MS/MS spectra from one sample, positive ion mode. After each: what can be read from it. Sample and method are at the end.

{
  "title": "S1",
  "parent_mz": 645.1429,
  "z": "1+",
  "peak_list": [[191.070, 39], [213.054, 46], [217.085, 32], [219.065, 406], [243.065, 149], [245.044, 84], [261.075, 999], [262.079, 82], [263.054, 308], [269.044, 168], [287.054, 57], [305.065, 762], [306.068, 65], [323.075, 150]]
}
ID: Composition C30H29O16+; not identified further. Retention time: 213 s.
Peak formulas, by exact mass: 323.075 C15H15O8+; 305.065 C15H13O7+; 287.054 C15H11O6+; 269.044 C15H9O5+; 263.054 C13H11O6+; 261.075 C14H13O5+; 245.044 C13H9O5+; 243.065 C14H11O4+; 219.065 C12H11O4+; 213.054 C13H9O3+

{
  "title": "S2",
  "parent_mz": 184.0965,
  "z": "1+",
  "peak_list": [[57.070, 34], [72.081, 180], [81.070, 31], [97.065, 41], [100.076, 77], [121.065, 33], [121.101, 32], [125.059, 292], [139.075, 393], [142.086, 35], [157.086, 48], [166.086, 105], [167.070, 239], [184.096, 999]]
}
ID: Ion C9H14NO3+, likely [M+H]+ of C9H13NO3; structure open. Retention time: 214 s.
Ranked candidates for C9H13NO3 [M+H]+: 0.15 3-Aipta, CC(=O)C1=C(O)C(C(C)C)NC1=O; 0.85 other
Peak formulas, by exact mass: 184.096 C9H14NO3+ precursor; 167.070 C9H11O3+ (loss of NH3); 166.086 C9H12NO2+ (loss of H2O); 157.086 C8H13O3+ (loss of HCN); 142.086 C7H12NO2+ (loss of C2H2O); 139.075 C8H11O2+ (loss of CH3NO); 125.059 C7H9O2+ (loss of C2H5NO); 121.065 C8H9O+ (loss of CH5NO2); 100.076 C5H10NO+ (loss of C4H4O2); 97.065 C6H9O+ (loss of C3H5NO2); 81.070 C6H9+; 72.081 C4H10N+; 57.070 C4H9+

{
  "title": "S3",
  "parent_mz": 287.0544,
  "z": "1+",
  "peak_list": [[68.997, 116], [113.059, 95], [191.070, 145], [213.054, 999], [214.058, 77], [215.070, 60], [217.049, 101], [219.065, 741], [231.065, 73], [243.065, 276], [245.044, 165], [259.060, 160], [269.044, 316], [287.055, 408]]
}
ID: Composition C15H11O6+; not identified further. Retention time: 214 s.
Peak formulas, by exact mass: 287.055 C15H11O6+ precursor; 269.044 C15H9O5+ (loss of H2O); 259.060 C14H11O5+ (loss of CO); 245.044 C13H9O5+ (loss of C2H2O); 243.065 C14H11O4+ (loss of CO2); 231.065 C13H11O4+ (loss of C2O2); 217.049 C12H9O4+ (loss of C3H2O2); 215.070 C13H11O3+ (loss of C2O3); 213.054 C13H9O3+ (loss of C2H2O3); 68.997 C3HO2+

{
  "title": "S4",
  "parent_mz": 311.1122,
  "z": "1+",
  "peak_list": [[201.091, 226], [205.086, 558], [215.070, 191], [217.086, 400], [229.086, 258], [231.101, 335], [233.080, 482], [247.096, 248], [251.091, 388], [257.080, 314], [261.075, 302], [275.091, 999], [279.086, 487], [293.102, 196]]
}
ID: Composition C15H19O7+; not identified further. Retention time: 215 s.
Peak formulas, by exact mass: 293.102 C15H17O6+ (loss of H2O); 279.086 C14H15O6+ (loss of CH4O); 275.091 C15H15O5+ (loss of 2 H2O); 261.075 C14H13O5+ (loss of CH6O2); 257.080 C15H13O4+ (loss of 3 H2O); 251.091 C13H15O5+ (loss of C2H4O2); 247.096 C14H15O4+ (loss of CH2O2 + H2O); 233.080 C13H13O4+ (loss of C2H6O3); 231.101 C14H15O3+ (loss of CH4O4); 229.086 C14H13O3+ (loss of CH6O4); 217.086 C13H13O3+ (loss of C2H6O4); 215.070 C13H11O3+ (loss of C2H8O4); 205.086 C12H13O3+; 201.091 C13H13O2+

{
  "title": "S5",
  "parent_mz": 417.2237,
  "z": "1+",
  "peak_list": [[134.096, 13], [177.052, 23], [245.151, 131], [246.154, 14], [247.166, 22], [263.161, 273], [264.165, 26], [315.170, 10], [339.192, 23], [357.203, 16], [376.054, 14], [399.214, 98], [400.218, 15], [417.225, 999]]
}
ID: Ion C22H34NaO6+, likely [M+Na]+ of C22H34O6; structure open. Retention time: 215 s.
Peak formulas, by exact mass: 417.225 C22H34NaO6+ precursor; 399.214 C22H32NaO5+ (loss of H2O); 357.203 C20H30NaO4+ (loss of C2H4O2); 339.192 C20H28NaO3+ (loss of C2H6O3); 263.161 C14H24NaO3+; 247.166 C14H24NaO2+; 245.151 C14H22NaO2+; 177.052 C8H10NaO3+

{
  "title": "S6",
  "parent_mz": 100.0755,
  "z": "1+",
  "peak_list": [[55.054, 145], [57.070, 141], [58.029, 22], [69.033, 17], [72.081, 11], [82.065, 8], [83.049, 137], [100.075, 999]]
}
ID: Composition C5H10NO+; not identified further. Retention time: 216 s.
Peak formulas, by exact mass: 100.075 C5H10NO+ precursor; 83.049 C5H7O+ (loss of NH3); 82.065 C5H8N+ (loss of H2O); 72.081 C4H10N+ (loss of CO); 69.033 C4H5O+ (loss of CH5N); 58.029 C2H4NO+ (loss of C3H6); 57.070 C4H9+ (loss of HNCO); 55.054 C4H7+ (loss of CH3NO)

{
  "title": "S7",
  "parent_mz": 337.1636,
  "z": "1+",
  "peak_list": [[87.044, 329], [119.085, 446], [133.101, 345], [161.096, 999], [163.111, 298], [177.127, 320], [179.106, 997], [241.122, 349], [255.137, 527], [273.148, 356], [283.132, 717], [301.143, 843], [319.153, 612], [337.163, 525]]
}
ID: Level 4: C18H24O6 | [M+H]+. Retention time: 216 s.
Peak formulas, by exact mass: 337.163 C18H25O6+ precursor; 319.153 C18H23O5+ (loss of H2O); 301.143 C18H21O4+ (loss of 2 H2O); 283.132 C18H19O3+ (loss of 3 H2O); 273.148 C17H21O3+ (loss of CH2O2 + H2O); 255.137 C17H19O2+ (loss of CH6O4); 241.122 C16H17O2+ (loss of C2H8O4); 179.106 C11H15O2+; 177.127 C12H17O+; 163.111 C11H15O+; 161.096 C11H13O+; 133.101 C10H13+; 119.085 C9H11+; 87.044 C4H7O2+

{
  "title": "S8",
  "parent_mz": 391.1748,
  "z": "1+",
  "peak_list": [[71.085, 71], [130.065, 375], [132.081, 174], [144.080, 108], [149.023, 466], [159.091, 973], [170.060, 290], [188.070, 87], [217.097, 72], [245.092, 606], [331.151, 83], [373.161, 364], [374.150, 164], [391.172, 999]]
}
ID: Neutral formula C22H22N4O3 ([M+H]+); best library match H-trp-trp-oh, SMILES NC(Cc1c[nH]c2ccccc12)C(=O)NC(Cc1c[nH]c2ccccc12)C(=O)O. Retention time: 216 s.
Peak formulas, by exact mass: 391.172 C22H23N4O3+ precursor; 374.150 C22H20N3O3+ (loss of NH3); 245.092 C13H13N2O3+; 217.097 C12H13N2O2+; 188.070 C11H10NO2+ (piece *C(Cc1c[nH]c2ccccc12)C(=O)O); 170.060 C11H8NO+; 159.091 C10H11N2+ tryptophan immonium; 149.023 C8H5O3+; 144.080 C10H10N+; 132.081 C9H10N+ (piece *Cc1c[nH]c2ccccc12); 130.065 C9H8N+ indolylmethyl (quinolinium); 71.085 C5H11+

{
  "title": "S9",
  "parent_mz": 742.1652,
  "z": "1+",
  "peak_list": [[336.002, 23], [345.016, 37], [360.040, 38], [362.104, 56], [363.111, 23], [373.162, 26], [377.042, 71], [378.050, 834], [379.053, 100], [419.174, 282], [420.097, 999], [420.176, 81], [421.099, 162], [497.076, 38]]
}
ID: Unknown. Retention time: 217 s.

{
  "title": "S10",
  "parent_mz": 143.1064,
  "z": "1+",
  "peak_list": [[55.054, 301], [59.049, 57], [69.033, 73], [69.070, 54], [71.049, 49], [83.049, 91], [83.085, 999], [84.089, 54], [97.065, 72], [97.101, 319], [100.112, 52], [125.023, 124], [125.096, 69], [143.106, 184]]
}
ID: Composition C8H15O2+; not identified further. Retention time: 218 s.
Peak formulas, by exact mass: 143.106 C8H15O2+ precursor; 125.096 C8H13O+ (loss of H2O); 97.101 C7H13+ (loss of CH2O2); 97.065 C6H9O+ (loss of C2H6O); 83.085 C6H11+ (loss of C2H4O2); 83.049 C5H7O+ (loss of C3H8O); 71.049 C4H7O+ (loss of C4H8O); 69.070 C5H9+ (loss of C3H6O2); 69.033 C4H5O+ (loss of C4H10O); 59.049 C3H7O+ (loss of C5H8O); 55.054 C4H7+ (loss of C4H8O2)

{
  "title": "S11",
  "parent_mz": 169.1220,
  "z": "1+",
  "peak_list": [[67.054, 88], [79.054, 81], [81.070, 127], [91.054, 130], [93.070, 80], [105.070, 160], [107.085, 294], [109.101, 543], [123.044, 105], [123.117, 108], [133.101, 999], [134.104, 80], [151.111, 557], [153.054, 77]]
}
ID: Composition C10H17O2+; not identified further. Retention time: 218 s.
Peak formulas, by exact mass: 151.111 C10H15O+ (loss of H2O); 133.101 C10H13+ (loss of 2 H2O); 123.117 C9H15+ (loss of CH2O2); 109.101 C8H13+ (loss of C2H4O2); 107.085 C8H11+ (loss of C2H6O2); 105.070 C8H9+ (loss of C2H8O2); 93.070 C7H9+ (loss of C3H8O2); 91.054 C7H7+ (loss of C3H10O2); 81.070 C6H9+ (loss of C4H8O2); 79.054 C6H7+ (loss of C4H10O2); 67.054 C5H7+

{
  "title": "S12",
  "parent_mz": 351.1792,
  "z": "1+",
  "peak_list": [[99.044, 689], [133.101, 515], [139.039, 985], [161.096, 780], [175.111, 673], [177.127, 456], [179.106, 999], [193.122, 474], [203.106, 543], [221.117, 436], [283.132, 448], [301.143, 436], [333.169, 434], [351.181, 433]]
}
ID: Composition C19H27O6+; not identified further. Retention time: 218 s.
Peak formulas, by exact mass: 351.181 C19H27O6+ precursor; 333.169 C19H25O5+ (loss of H2O); 301.143 C18H21O4+ (loss of CH6O2); 283.132 C18H19O3+ (loss of CH8O3); 221.117 C13H17O3+; 203.106 C13H15O2+; 193.122 C12H17O2+; 179.106 C11H15O2+; 177.127 C12H17O+; 175.111 C12H15O+; 161.096 C11H13O+; 139.039 C7H7O3+; 133.101 C10H13+; 99.044 C5H7O2+

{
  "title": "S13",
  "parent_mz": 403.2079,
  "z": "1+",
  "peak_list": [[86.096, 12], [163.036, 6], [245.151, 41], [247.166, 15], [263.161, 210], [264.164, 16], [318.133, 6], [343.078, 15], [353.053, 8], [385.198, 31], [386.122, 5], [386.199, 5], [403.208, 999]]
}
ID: Ion C21H32NaO6+, likely [M+Na]+ of C21H32O6; structure open. Retention time: 219 s.
Peak formulas, by exact mass: 403.208 C21H32NaO6+ precursor; 385.198 C21H30NaO5+ (loss of H2O); 263.161 C14H24NaO3+; 247.166 C14H24NaO2+; 245.151 C14H22NaO2+

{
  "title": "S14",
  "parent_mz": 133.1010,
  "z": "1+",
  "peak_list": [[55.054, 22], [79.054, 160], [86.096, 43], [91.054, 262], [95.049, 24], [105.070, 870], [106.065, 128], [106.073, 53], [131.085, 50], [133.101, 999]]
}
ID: Composition C10H13+; not identified further. Retention time: 219 s.
Peak formulas, by exact mass: 133.101 C10H13+ precursor; 105.070 C8H9+ (loss of C2H4); 91.054 C7H7+ (loss of C3H6); 79.054 C6H7+ (loss of C4H6)

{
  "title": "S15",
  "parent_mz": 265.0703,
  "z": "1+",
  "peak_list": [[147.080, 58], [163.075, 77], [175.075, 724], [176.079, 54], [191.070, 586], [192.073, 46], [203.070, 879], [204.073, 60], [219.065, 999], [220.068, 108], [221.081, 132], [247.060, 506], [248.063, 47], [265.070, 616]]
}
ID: Ion C13H13O6+, likely [M+H]+ of C13H12O6; structure open. Retention time: 220 s.
Ranked candidates for C13H12O6 [M+H]+: 0.26 COc1cc(O)c2c(c1)C1OC(=O)CC1(C)OC2=O; 0.74 other
Peak formulas, by exact mass: 265.070 C13H13O6+ precursor; 247.060 C13H11O5+ (loss of H2O); 221.081 C12H13O4+ (loss of CO2); 219.065 C12H11O4+ (loss of CH2O2); 203.070 C12H11O3+ (loss of CH2O3); 191.070 C11H11O3+ (loss of C2H2O3); 175.075 C11H11O2+ (loss of C2H2O4); 163.075 C10H11O2+; 147.080 C10H11O+

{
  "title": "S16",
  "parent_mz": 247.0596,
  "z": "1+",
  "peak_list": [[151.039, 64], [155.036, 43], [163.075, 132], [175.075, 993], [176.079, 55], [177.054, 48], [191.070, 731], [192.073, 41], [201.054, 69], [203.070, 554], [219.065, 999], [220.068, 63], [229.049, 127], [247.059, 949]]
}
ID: Composition C13H11O5+; not identified further. Retention time: 221 s.
Peak formulas, by exact mass: 247.059 C13H11O5+ precursor; 229.049 C13H9O4+ (loss of H2O); 219.065 C12H11O4+ (loss of CO); 203.070 C12H11O3+ (loss of CO2); 201.054 C12H9O3+ (loss of CH2O2); 191.070 C11H11O3+ (loss of C2O2); 177.054 C10H9O3+ (loss of C3H2O2); 175.075 C11H11O2+ (loss of C2O3); 163.075 C10H11O2+ (loss of C3O3); 151.039 C8H7O3+ (loss of C5H4O2)

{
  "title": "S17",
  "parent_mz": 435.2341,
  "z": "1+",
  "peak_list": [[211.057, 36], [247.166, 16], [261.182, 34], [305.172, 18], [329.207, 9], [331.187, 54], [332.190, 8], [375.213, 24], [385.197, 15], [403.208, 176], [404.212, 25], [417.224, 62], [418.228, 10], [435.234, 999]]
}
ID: Ion C22H36NaO7+, likely [M+Na]+ of C22H36O7; structure open. Retention time: 221 s.
Peak formulas, by exact mass: 435.234 C22H36NaO7+ precursor; 417.224 C22H34NaO6+ (loss of H2O); 403.208 C21H32NaO6+ (loss of CH4O); 375.213 C20H32NaO5+ (loss of C2H4O2); 331.187 C18H28NaO4+; 329.207 C19H30NaO3+; 305.172 C16H26NaO4+; 261.182 C15H26NaO2+; 247.166 C14H24NaO2+; 211.057 C8H12NaO5+

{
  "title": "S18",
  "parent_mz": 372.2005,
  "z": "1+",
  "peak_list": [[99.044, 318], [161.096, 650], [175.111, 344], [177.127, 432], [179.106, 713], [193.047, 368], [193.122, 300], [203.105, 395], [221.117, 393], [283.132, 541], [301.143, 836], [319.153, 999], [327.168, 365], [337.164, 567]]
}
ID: Composition C18H30NO7+; not identified further. Retention time: 221 s.
Peak formulas, by exact mass: 337.164 C18H25O6+ (loss of H2O + NH3); 327.168 C16H25NO6+•; 319.153 C18H23O5+ (loss of 2 H2O + NH3); 301.143 C18H21O4+ (loss of H9NO3); 283.132 C18H19O3+ (loss of H11NO4); 221.117 C13H17O3+; 203.105 C13H15O2+; 193.122 C12H17O2+; 179.106 C11H15O2+; 177.127 C12H17O+; 175.111 C12H15O+; 161.096 C11H13O+; 99.044 C5H7O2+

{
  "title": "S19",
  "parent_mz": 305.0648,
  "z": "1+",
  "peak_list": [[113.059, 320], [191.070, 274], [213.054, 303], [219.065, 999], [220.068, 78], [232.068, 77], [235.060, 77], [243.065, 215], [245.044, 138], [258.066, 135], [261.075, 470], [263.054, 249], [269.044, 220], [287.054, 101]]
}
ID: Composition C15H13O7+; not identified further. Retention time: 221 s.
Peak formulas, by exact mass: 287.054 C15H11O6+ (loss of H2O); 269.044 C15H9O5+ (loss of 2 H2O); 263.054 C13H11O6+ (loss of C2H2O); 261.075 C14H13O5+ (loss of CO2); 245.044 C13H9O5+ (loss of C2H4O2); 243.065 C14H11O4+ (loss of CH2O3); 235.060 C12H11O5+ (loss of C3H2O2); 219.065 C12H11O4+ (loss of C3H2O3); 213.054 C13H9O3+ (loss of C2H4O4); 191.070 C11H11O3+

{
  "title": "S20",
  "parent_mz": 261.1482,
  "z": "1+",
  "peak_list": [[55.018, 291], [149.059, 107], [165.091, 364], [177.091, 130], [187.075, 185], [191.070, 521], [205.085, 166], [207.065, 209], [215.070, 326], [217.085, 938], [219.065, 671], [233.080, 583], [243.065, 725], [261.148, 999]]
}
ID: Composition C16H21O3+; not identified further. Retention time: 222 s.
Peak formulas, by exact mass: 261.148 C16H21O3+ precursor; 217.085 C13H13O3+ (loss of C3H8); 205.085 C12H13O3+ (loss of C4H8); 191.070 C11H11O3+ (loss of C5H10); 187.075 C12H11O2+ (loss of C4H10O); 177.091 C11H13O2+ (loss of C5H8O); 165.091 C10H13O2+ (loss of C6H8O); 149.059 C9H9O2+; 55.018 C3H3O+

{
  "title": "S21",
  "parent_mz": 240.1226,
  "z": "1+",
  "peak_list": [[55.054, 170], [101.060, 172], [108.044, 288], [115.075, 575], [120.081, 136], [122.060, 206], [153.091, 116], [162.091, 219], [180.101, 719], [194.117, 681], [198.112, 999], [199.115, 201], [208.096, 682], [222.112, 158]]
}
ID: Ion C12H18NO4+, likely [M+H]+ of C12H17NO4; structure open. Retention time: 223 s.
Peak formulas, by exact mass: 222.112 C12H16NO3+ (loss of H2O); 208.096 C11H14NO3+ (loss of CH4O); 198.112 C10H16NO3+ (loss of C2H2O); 194.117 C11H16NO2+ (loss of CH2O2); 180.101 C10H14NO2+ (loss of C2H4O2); 162.091 C10H12NO+ (loss of C2H6O3); 153.091 C9H13O2+ (loss of C3H5NO2); 122.060 C7H8NO+; 120.081 C8H10N+; 115.075 C6H11O2+; 108.044 C6H6NO+; 101.060 C5H9O2+; 55.054 C4H7+

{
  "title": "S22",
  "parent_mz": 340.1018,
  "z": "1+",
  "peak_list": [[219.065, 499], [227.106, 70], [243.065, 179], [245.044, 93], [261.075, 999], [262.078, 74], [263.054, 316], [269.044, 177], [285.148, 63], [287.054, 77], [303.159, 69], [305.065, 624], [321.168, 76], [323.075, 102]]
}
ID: Composition C15H18NO8+; not identified further. Retention time: 223 s.
Peak formulas, by exact mass: 323.075 C15H15O8+ (loss of NH3); 305.065 C15H13O7+ (loss of H2O + NH3); 287.054 C15H11O6+ (loss of 2 H2O + NH3); 269.044 C15H9O5+ (loss of H9NO3); 263.054 C13H11O6+ (loss of C2H7NO2); 261.075 C14H13O5+ (loss of CH5NO3); 245.044 C13H9O5+ (loss of C2H9NO3); 243.065 C14H11O4+ (loss of CH7NO4); 219.065 C12H11O4+

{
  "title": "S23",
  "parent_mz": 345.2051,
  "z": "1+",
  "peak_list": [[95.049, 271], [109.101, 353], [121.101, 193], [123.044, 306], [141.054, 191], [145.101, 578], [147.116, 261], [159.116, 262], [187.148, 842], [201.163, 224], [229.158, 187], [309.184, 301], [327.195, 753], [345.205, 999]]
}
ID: Composition C21H29O4+; not identified further. Retention time: 223 s.
Peak formulas, by exact mass: 345.205 C21H29O4+ precursor; 327.195 C21H27O3+ (loss of H2O); 309.184 C21H25O2+ (loss of 2 H2O); 229.158 C16H21O+; 201.163 C15H21+; 187.148 C14H19+; 159.116 C12H15+; 147.116 C11H15+; 145.101 C11H13+; 141.054 C7H9O3+; 123.044 C7H7O2+; 109.101 C8H13+; 95.049 C6H7O+

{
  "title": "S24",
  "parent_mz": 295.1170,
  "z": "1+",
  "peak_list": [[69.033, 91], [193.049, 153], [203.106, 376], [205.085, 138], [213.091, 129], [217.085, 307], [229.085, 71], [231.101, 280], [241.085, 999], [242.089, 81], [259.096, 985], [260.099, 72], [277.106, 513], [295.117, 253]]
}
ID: Composition C15H19O6+; not identified further. Retention time: 223 s.
Peak formulas, by exact mass: 295.117 C15H19O6+ precursor; 277.106 C15H17O5+ (loss of H2O); 259.096 C15H15O4+ (loss of 2 H2O); 241.085 C15H13O3+ (loss of 3 H2O); 231.101 C14H15O3+ (loss of CH2O2 + H2O); 229.085 C14H13O3+ (loss of CH6O3); 217.085 C13H13O3+ (loss of C2H6O3); 213.091 C14H13O2+ (loss of CH6O4); 205.085 C12H13O3+ (loss of C3H6O3); 203.106 C13H15O2+ (loss of C2H4O4); 193.049 C10H9O4+; 69.033 C4H5O+

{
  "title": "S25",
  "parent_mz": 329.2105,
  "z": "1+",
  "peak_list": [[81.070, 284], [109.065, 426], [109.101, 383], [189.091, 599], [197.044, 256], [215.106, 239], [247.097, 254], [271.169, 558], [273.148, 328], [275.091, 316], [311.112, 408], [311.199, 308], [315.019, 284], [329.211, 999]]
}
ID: Composition C21H29O3+; not identified further. Retention time: 224 s.
Peak formulas, by exact mass: 329.211 C21H29O3+ precursor; 311.199 C21H27O2+ (loss of H2O); 273.148 C17H21O3+ (loss of C4H8); 271.169 C18H23O2+ (loss of C3H6O); 215.106 C14H15O2+; 189.091 C12H13O2+; 109.101 C8H13+; 109.065 C7H9O+; 81.070 C6H9+

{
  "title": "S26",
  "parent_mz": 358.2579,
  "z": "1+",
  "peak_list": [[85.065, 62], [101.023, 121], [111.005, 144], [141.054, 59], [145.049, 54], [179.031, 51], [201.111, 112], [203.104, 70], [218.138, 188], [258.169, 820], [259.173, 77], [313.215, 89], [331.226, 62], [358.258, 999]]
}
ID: Ion C19H36NO5+, likely [M+H]+ of C19H35NO5; structure open. Retention time: 225 s.
Ranked candidates for C19H35NO5 [M+H]+: 0.20 CCCCOC(=O)CCC(=O)OCCN1C(C)(C)CC(O)CC1(C)C (in silico); 0.03 CC(C)COC(=O)CCC(=O)OCCN1C(C)(C)CC(O)CC1(C)C (in silico); 0.77 other
Peak formulas, by exact mass: 358.258 C19H36NO5+ precursor; 258.169 C13H24NO4+; 218.138 C10H20NO4+; 201.111 C10H17O4+; 145.049 C6H9O4+; 141.054 C7H9O3+; 101.023 C4H5O3+; 85.065 C5H9O+

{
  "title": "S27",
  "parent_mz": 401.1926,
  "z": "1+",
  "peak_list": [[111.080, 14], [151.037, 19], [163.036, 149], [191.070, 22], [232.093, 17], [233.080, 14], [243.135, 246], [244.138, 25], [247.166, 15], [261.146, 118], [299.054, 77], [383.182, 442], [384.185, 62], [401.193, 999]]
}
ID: Ion C21H30NaO6+, likely [M+Na]+ of C21H30O6; structure open. Retention time: 225 s.
Ranked candidates for C21H30O6 [M+Na]+: 0.07 CC1CC(=O)C2=C(O1)OC1(C)CCC3(O)C(C)(C)C(O)CC(=O)C3(C)C1C2; 0.04 C=CC1(C)C2CC3=C(OC(C)CC3=O)OC2(C)CCC1(O)C(C)(C)C(=O)O; 0.03 CC1CC(=O)C2=C(O1)OC1(C)C(O)CC3C(C)(C)C(O)CC(=O)C3(C)C1C2; 0.86 other
Peak formulas, by exact mass: 401.193 C21H30NaO6+ precursor; 383.182 C21H28NaO5+ (loss of H2O); 261.146 C14H22NaO3+; 243.135 C14H20NaO2+; 191.070 C11H11O3+; 163.036 C7H8NaO3+; 151.037 C6H8NaO3+

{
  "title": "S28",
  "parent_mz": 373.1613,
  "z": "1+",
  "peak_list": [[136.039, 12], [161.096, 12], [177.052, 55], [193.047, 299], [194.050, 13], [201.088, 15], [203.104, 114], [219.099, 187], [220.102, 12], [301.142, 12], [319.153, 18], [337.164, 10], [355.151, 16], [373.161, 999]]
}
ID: Ion C19H26NaO6+, likely [M+Na]+ of C19H26O6; structure open. Retention time: 226 s.
Peak formulas, by exact mass: 373.161 C19H26NaO6+ precursor; 355.151 C19H24NaO5+ (loss of H2O); 319.153 C18H23O5+ (loss of CH3NaO); 301.142 C18H21O4+ (loss of CH5NaO2); 219.099 C11H16NaO3+; 203.104 C11H16NaO2+; 201.088 C11H14NaO2+; 193.047 C8H10NaO4+; 177.052 C8H10NaO3+; 161.096 C11H13O+

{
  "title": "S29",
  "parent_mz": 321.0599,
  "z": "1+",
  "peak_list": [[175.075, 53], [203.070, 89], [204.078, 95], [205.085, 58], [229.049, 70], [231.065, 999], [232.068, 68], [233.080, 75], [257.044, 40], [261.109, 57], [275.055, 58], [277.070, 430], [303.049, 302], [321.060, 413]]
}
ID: Composition C15H13O8+; not identified further. Retention time: 226 s.
Peak formulas, by exact mass: 321.060 C15H13O8+ precursor; 303.049 C15H11O7+ (loss of H2O); 277.070 C14H13O6+ (loss of CO2); 275.055 C14H11O6+ (loss of CH2O2); 257.044 C14H9O5+ (loss of CH2O2 + H2O); 233.080 C13H13O4+ (loss of C2O4); 231.065 C13H11O4+ (loss of C2H2O4); 229.049 C13H9O4+ (loss of C2H4O4); 205.085 C12H13O3+; 203.070 C12H11O3+; 175.075 C11H11O2+

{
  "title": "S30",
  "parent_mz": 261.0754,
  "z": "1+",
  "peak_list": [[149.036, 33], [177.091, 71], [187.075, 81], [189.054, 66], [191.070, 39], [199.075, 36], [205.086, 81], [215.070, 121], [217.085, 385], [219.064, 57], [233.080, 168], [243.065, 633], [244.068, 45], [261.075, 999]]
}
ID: Composition C14H13O5+; not identified further. Retention time: 228 s.
Peak formulas, by exact mass: 261.075 C14H13O5+ precursor; 243.065 C14H11O4+ (loss of H2O); 233.080 C13H13O4+ (loss of CO); 219.064 C12H11O4+ (loss of C2H2O); 217.085 C13H13O3+ (loss of CO2); 215.070 C13H11O3+ (loss of CH2O2); 205.086 C12H13O3+ (loss of C2O2); 199.075 C13H11O2+ (loss of CH2O3); 191.070 C11H11O3+ (loss of C3H2O2); 189.054 C11H9O3+ (loss of C3H4O2); 187.075 C12H11O2+ (loss of C2H2O3); 177.091 C11H13O2+ (loss of C3O3)

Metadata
Organism or sample type: Alternaria
MS platform: Q Exactive
Preparation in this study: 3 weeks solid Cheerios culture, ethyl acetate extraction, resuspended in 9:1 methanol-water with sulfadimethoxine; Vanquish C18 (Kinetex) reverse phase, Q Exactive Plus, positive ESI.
Time: 3 weeks
Material: fungal culture extract
Extract: ethyl acetate
Method: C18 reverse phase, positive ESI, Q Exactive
Dataset: Chemical and Genetic Fungal Diversity
